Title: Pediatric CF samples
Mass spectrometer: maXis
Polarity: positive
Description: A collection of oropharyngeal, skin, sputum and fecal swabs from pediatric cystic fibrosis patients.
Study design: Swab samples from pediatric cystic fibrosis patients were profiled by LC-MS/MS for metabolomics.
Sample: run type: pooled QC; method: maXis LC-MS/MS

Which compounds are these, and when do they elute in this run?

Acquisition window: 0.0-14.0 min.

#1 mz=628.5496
95.088:78 109.101:85[C8H13+] 127.108:117 155.139:72 183.175:294 211.208:80 257.208:42 311.294:38 383.313:419[C23H43O4+] 384.318:50 411.347:999[C25H47O4+] 412.350:285 413.351:69 439.378:317[C27H51O4+] 440.379:93 467.407:204[C29H55O4+] 467.443:71[C30H59O3+] 468.419:72
Call: [M+NH4]+ of TG 34:0, C37H70O6 (rule-based lipid annotation). Observed at 11.3 min.

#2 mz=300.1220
184.111:546[C13H14N+] 185.116:84 212.106:422[C14H14NO+ loss of C3H4O3] 213.108:57 240.102:30 268.096:999[C16H14NO3+ loss of CH4O] 269.099:142 286.106:169[C16H16NO4+ loss of CH2] 287.109:43
Call: Likely formula C17H17NO4 ([M+H]+, ion C17H18NO4+). Likely class: Coumarins and derivatives. Estimated probability 0.98. Observed at 5.5 min.
Possible structures for C17H17NO4 [M+H]+ (probability): COC(=O)c1cc2cc3c4c(c2oc1=O)CCCN4CCC3 (in silico), p=20%; something else, p=80%

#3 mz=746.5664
81.070:62[C6H9+] 97.102:55[C7H13+] 123.116:51[C9H15+] 181.195:65[C13H25+] 184.075:999[C12H10NO+] 185.076:146 195.002:95 247.234:100 343.306:54 431.342:65 502.350:64[C23H53NO8P+] 537.732:55 603.530:365 604.540:116[C35H75NO4P+] 605.548:292[C39H73O4+] 606.553:104 627.333:54 744.600:142
Call: The ion is C41H81NO8P+. Estimated probability 0.99. Observed at 9.0 min.

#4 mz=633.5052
85.099:47 109.103:54 155.143:79[C10H19O+] 165.172:40 183.173:154[C12H23O+] 337.105:52 365.133:84 383.317:158 411.347:367[C25H47O4+] 412.350:68 413.352:53 433.326:165[C25H46NaO4+] 434.334:80 439.375:93 461.366:50 467.410:66[C29H55O4+] 489.392:43[C29H54NaO4+] 633.506:999[C37H70NaO6+ (precursor)]
Call: Likely formula C37H70O6 ([M+Na]+, ion C37H70NaO6+). Likely class: Glycerolipids. Estimated probability 0.95. Observed at 11.2 min.

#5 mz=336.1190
184.110:54[C11H15NNa+] 185.115:27 212.107:36[C14H14NO+] 213.109:32 268.095:152 269.098:65 276.090:18 280.063:16 286.107:24[C16H16NO4+ (*OC(=O)c1cc2cc3c4c(c2oc1=O)CCCN4CCC3)] 294.102:18 298.075:25 299.076:19 308.087:106[C16H15NNaO4+ loss of C2H4] 309.091:25 316.084:25 317.086:21 334.093:55 336.119:999[C18H19NNaO4+ (precursor)]
Call: [M+Na]+ of C18H19NO4: Coumarin 314, CCOC(=O)c1cc2cc3c4c(c2oc1=O)CCCN4CCC3. Estimated probability 0.91. Observed at 5.9 min.
Possible structures for C18H19NO4 [M+Na]+ (probability): Coumarin 314, CCOC(=O)c1cc2cc3c4c(c2oc1=O)CCCN4CCC3, p=91%; something else, p=9%

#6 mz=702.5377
175.150:67 184.071:999 247.239:71 272.897:71 279.274:137 308.971:84 312.262:93 318.923:71 337.103:207 337.270:208 339.292:234[C24H37N+•] 342.304:82 364.254:98 365.132:415 446.771:69 454.182:68 564.547:75 569.058:64
Call: Formula only (level 4): ion C39H77NO7P+; adduct uncertain. Observed at 8.1 min.

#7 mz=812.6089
126.054:72[C6H8NO2+] 184.074:999[C5H15NO4P+] 188.128:74[C9H18NO3+] 200.958:74 207.997:289 215.175:93 226.955:102 270.986:87 292.956:80 296.905:75 312.850:75 365.131:104 468.792:82 519.341:73[C27H52O7P+] 627.542:85 751.522:128 810.594:195 812.600:93
Call: [M+H]+ of PC 38:3, C46H86NO8P (rule-based lipid annotation). Observed at 9.3 min.

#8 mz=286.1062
156.083:37 184.111:999[C13H14N+] 185.116:63 196.113:39 205.052:33 212.105:628 213.112:49 235.087:32 240.096:54 248.943:34 268.096:950[C16H14NO3+ loss of H2O] 269.102:209 270.101:34 286.106:125[C16H16NO4+ (precursor)]
Call: The ion is C16H16NO4+. This ion alone may not settle the call. Estimated probability 0.91. Observed at 5.9 min.
